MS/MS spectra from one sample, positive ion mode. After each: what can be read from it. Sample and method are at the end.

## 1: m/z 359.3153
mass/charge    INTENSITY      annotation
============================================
57.0707        100            C4H9+
67.0549        16             C5H7+
69.0705        22             C5H9+
71.0862        85             C5H11+
81.0705        32             C6H9+
83.0860        27             C6H11+
85.1016        56             C6H13+
95.0857        56             C7H11+
97.1013        37             C7H13+
109.1013       30             C8H13+
111.1172       10             C8H15+
123.1166       17             C9H15+
285.2798       7
341.3026       25             C21H41O3+
MG 18:0, C21H42O4, [M+H]+ (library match). Class: monoacylglycerol. RT 80.5 min.

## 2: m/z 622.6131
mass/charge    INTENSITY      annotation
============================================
62.9019        5
86.0031        6
88.0759        10             C4H10NO+
311.2925       80             C20H39O2+
338.3405       100            C22H44NO+
354.9467       6
622.6115       55             precursor
Composition C40H80NO3+; not identified further. Class: Fatty Acyls. (p = 1.00). RT 80.6 min.

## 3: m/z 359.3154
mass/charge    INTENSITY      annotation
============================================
55.0552        6
57.0342        7              C3H5O+
57.0707        99             C4H9+
67.0550        20             C5H7+
69.0705        16             C5H9+
71.0862        100            C5H11+
80.9261        5
81.0704        37             C6H9+
83.0861        34             C6H11+
84.1087        5
85.1016        63             C6H13+
86.8855        4
91.8839        4
95.0859        72             C7H11+
97.1014        29             C7H13+
99.1170        7              C7H15+
109.1012       36             C8H13+
111.1169       16             C8H15+
113.1319       5
123.1165       13             C9H15+
137.1323       10             C10H17+
341.3040       34             C21H41O3+
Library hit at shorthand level: MG 18:0 | C21H42O4 | [M+H]+. The spectrum gives chain length, not branching or attachment site. RT 80.6 min.

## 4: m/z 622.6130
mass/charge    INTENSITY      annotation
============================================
53.0222        5
88.0761        7              C4H10NO+
117.1500       4
311.2927       85             C20H39O2+
338.3406       100            C22H44NO+
356.3506       10             C22H46NO2+
622.6111       74             precursor
Composition C40H80NO3+; not identified further. Class: Fatty Acyls. (p = 1.00). RT 80.6 min.

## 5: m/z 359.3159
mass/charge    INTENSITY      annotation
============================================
55.0551        8              C4H7+
57.0343        9              C3H5O+
57.0707        100            C4H9+
67.0549        21             C5H7+
69.0705        17             C5H9+
71.0862        89             C5H11+
81.0704        36             C6H9+
83.0860        27             C6H11+
85.1016        65             C6H13+
95.0858        54             C7H11+
97.1015        32             C7H13+
109.1011       28             C8H13+
111.1169       9              C8H15+
123.1165       14             C9H15+
285.2764       5
341.3043       22             C21H41O3+
Lipid MG 18:0 (C21H42O4, [M+H]+), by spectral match. (monoacylglycerol). RT 80.7 min.

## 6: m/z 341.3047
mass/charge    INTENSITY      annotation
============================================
55.0553        8
57.0343        28             C3H5O+
57.0707        100            C4H9+
67.0552        17
69.0707        16             C5H9+
71.0862        89             C5H11+
81.0703        26             C6H9+
83.0859        24             C6H11+
83.9046        5
85.1016        49             C6H13+
91.8781        6
95.0859        44             C7H11+
97.1016        19             C7H13+
109.1017       19             C8H13+
111.1171       10             C8H15+
118.9685       5
123.1170       6              C9H15+
285.2784       10             C18H37O2+
341.3041       80             precursor
Composition C21H41O3+; not identified further. Class: Glycerolipids. (p = 1.00). RT 80.7 min.

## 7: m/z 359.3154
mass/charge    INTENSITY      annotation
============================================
55.0551        8              C4H7+
57.0707        100            C4H9+
67.0550        21             C5H7+
69.0706        18             C5H9+
71.0862        87             C5H11+
81.0704        38             C6H9+
83.0859        19             C6H11+
85.1017        62             C6H13+
90.8952        5
95.0859        69             C7H11+
97.1013        25             C7H13+
99.1172        6              C7H15+
108.0083       5
109.1014       32             C8H13+
111.1170       10             C8H15+
123.1167       25             C9H15+
137.1325       8              C10H17+
140.1807       6
197.8723       7
341.3036       20             C21H41O3+
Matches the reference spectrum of MG 18:0: C21H42O4, ion [M+H]+. Class: monoacylglycerol. RT 80.7 min.

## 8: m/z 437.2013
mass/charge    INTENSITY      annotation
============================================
53.0279        5
59.9358        5
126.8376       6
218.0958       47             C16H12N+
219.1034       18             C16H13N+•
308.1311       7
332.6659       6
345.1501       100            C26H19N+•
395.9082       7
437.2011       16             precursor
Ion C32H25N2+, likely [M+H]+ of C32H24N2; structure open. Class: Naphthalenes. (p = 0.94). RT 80.7 min.
Chance of each structure for C32H24N2 [M+H]+: 4-N-naphthalen-1-yl-1-N,4-N-diphenylnaphthalene-1,4-diamine, c1ccc(Nc2ccc(N(c3ccccc3)c3cccc4ccccc34)c3ccccc23)cc1 30% | something else 70%

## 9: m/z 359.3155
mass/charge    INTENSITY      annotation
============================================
55.0551        14             C4H7+
57.0343        7              C3H5O+
57.0707        100            C4H9+
66.8908        6
67.0549        17             C5H7+
69.0707        16             C5H9+
71.0862        99             C5H11+
81.0702        42             C6H9+
83.0606        6
83.0860        23             C6H11+
85.1014        49             C6H13+
95.0859        65             C7H11+
97.1015        24             C7H13+
109.1015       34             C8H13+
113.0418       6
123.1166       11             C9H15+
127.0792       5
137.1317       6              C10H17+
231.9116       6
341.3029       17             C21H41O3+
[M+H]+ of MG 18:0, C21H42O4; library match, given at the level the spectrum supports. The spectrum gives chain length, not branching or attachment site. Belongs to monoacylglycerol. RT 80.7 min.

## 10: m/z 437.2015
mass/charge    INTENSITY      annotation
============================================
63.0952        5
103.9509       5
124.1486       6
180.9861       4
218.0958       47             C16H12N+
219.1029       11             C16H13N+•
227.1987       5
309.1370       9              C22H17N2+
344.1427       8              C26H18N+
345.1495       100            C26H19N+•
376.9277       6
437.1975       12             precursor
Ion C32H25N2+, likely [M+H]+ of C32H24N2; structure open. Class: Naphthalenes. (p = 0.95). RT 80.8 min.
Chance of each structure for C32H24N2 [M+H]+: 4-N-naphthalen-1-yl-1-N,4-N-diphenylnaphthalene-1,4-diamine, c1ccc(Nc2ccc(N(c3ccccc3)c3cccc4ccccc34)c3ccccc23)cc1 30% | something else 70%

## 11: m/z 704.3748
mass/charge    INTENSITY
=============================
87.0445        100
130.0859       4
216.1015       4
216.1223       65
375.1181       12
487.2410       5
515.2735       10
Unassigned. RT 81.2 min.

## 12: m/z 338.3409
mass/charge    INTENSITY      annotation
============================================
55.0550        37             C4H7+
57.0707        75             C4H9+
69.0705        66             C5H9+
71.0862        56             C5H11+
73.0306        40
83.0858        95             C6H11+
85.1018        48             C6H13+
91.8845        58
97.1014        100            C7H13+
111.1163       45             C8H15+
127.8538       46
166.0839       49
338.3423       84             precursor
Composition C22H44NO+; not identified further. (p = 1.00). RT 81.7 min.

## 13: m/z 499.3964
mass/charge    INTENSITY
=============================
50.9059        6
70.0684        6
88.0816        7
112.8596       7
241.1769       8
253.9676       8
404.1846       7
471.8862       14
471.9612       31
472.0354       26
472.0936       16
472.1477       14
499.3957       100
No annotation. RT 81.7 min.

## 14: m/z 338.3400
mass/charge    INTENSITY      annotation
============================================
55.0550        32             C4H7+
57.0707        62             C4H9+
69.0706        84             C5H9+
71.0863        47             C5H11+
81.0705        47             C6H9+
83.0861        100            C6H11+
85.1016        27             C6H13+
91.8841        15
93.0702        19             C7H9+
95.0860        34             C7H11+
97.1015        91             C7H13+
98.9504        16
100.0762       28             C5H10NO+
107.0850       22             C8H11+
109.1012       40             C8H13+
111.0802       38             C7H11O+
111.1169       49             C8H15+
114.0915       39             C6H12NO+
121.1009       27             C9H13+
123.1165       21             C9H15+
125.0958       27             C8H13O+
125.1321       28             C9H17+
128.1071       17             C7H14NO+
135.1166       43             C10H15+
149.1317       32             C11H17+
163.1472       16             C12H19+
303.3040       33
338.3408       29             precursor
Lipid FA 22:1 amide (C22H43NO, [M+H]+), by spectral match. Compound class: fatty acid amide. RT 81.7 min.

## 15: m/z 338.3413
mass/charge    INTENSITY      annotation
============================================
55.0552        8
57.0707        24             C4H9+
67.0549        6              C5H7+
69.0705        26             C5H9+
71.0862        15             C5H11+
72.0452        7
74.0970        12
81.0704        16             C6H9+
83.0859        30             C6H11+
85.1018        7              C6H13+
95.0857        19             C7H11+
97.0651        8              C6H9O+
97.1014        28             C7H13+
100.0758       27             C5H10NO+
107.0853       6              C8H11+
109.1011       11             C8H13+
111.0806       8              C7H11O+
111.1169       13             C8H15+
114.0913       11             C6H12NO+
121.1010       8              C9H13+
125.0958       7              C8H13O+
128.1067       8              C7H14NO+
135.1163       12             C10H15+
142.1223       8              C8H16NO+
149.1320       10             C11H17+
303.3040       12             C22H39+
321.3134       9              C22H41O+
338.3404       100            precursor
[M+H]+ of FA 22:1 amide, C22H43NO; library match, given at the level the spectrum supports. RT 81.9 min.

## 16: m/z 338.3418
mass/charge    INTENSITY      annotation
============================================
57.0707        9              C4H9+
69.0706        5              C5H9+
71.0859        4              C5H11+
72.0452        6              C3H6NO+
74.0971        13             C4H12N+
81.0706        6              C6H9+
83.0861        12             C6H11+
97.1015        5              C7H13+
100.0760       26             C5H10NO+
141.9368       4
142.1226       5              C8H16NO+
165.2045       4
276.0790       4
338.3402       100            precursor
Ion C22H44NO+, likely [M+H]+ of C22H43NO; structure open. Class: Fatty Acyls. (p = 0.71). RT 81.9 min.

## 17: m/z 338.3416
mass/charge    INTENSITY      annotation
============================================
55.0551        3              C4H7+
57.0707        9              C4H9+
69.0706        11             C5H9+
71.0862        4              C5H11+
72.0450        8              C3H6NO+
74.0970        14             C4H12N+
81.0702        5              C6H9+
83.0860        14             C6H11+
93.0703        2              C7H9+
95.0860        7              C7H11+
97.0650        5              C6H9O+
97.1015        11             C7H13+
100.0759       33             C5H10NO+
109.1014       4              C8H13+
111.1167       4              C8H15+
114.0911       3              C6H12NO+
121.1009       4              C9H13+
123.1167       3              C9H15+
135.1167       4              C10H15+
139.1112       3              C9H15O+
142.1221       6              C8H16NO+
149.1320       3              C11H17+
156.1382       4              C9H18NO+
170.1533       3              C10H20NO+
184.1696       3              C11H22NO+
198.1838       3              C12H24NO+
321.3150       3              C22H41O+
338.3404       100            precursor
Ion C22H44NO+, likely [M+H]+ of C22H43NO; structure open. Class: Fatty Acyls. (p = 0.71). RT 82.0 min.

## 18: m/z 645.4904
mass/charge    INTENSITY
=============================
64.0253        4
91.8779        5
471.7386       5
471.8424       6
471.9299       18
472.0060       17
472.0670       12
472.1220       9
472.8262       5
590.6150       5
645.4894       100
No annotation. RT 82.2 min.

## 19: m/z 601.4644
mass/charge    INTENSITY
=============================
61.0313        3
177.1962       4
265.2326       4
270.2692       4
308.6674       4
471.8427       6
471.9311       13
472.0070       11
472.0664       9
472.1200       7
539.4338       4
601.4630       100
No annotation. RT 82.3 min.

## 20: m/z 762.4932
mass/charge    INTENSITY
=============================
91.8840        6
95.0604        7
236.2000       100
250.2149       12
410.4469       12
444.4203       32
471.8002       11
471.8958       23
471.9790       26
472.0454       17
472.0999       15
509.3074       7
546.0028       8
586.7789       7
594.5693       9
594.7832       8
Unknown. RT 82.6 min.

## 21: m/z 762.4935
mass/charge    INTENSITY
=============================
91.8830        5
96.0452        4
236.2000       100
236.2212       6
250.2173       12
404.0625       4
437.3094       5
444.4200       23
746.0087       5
No confident match or formula. RT 82.6 min.

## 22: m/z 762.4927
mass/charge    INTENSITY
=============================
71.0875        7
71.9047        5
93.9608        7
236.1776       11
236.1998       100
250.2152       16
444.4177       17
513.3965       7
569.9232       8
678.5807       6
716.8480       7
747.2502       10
Unassigned. RT 82.6 min.

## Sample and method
Sample origin: Streptomyces coelicolor
Instrument: Diones UltiMate 3000
Preparation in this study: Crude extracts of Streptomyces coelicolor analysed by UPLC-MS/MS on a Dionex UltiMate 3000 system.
Project: Streptomyces data August 2019
Repository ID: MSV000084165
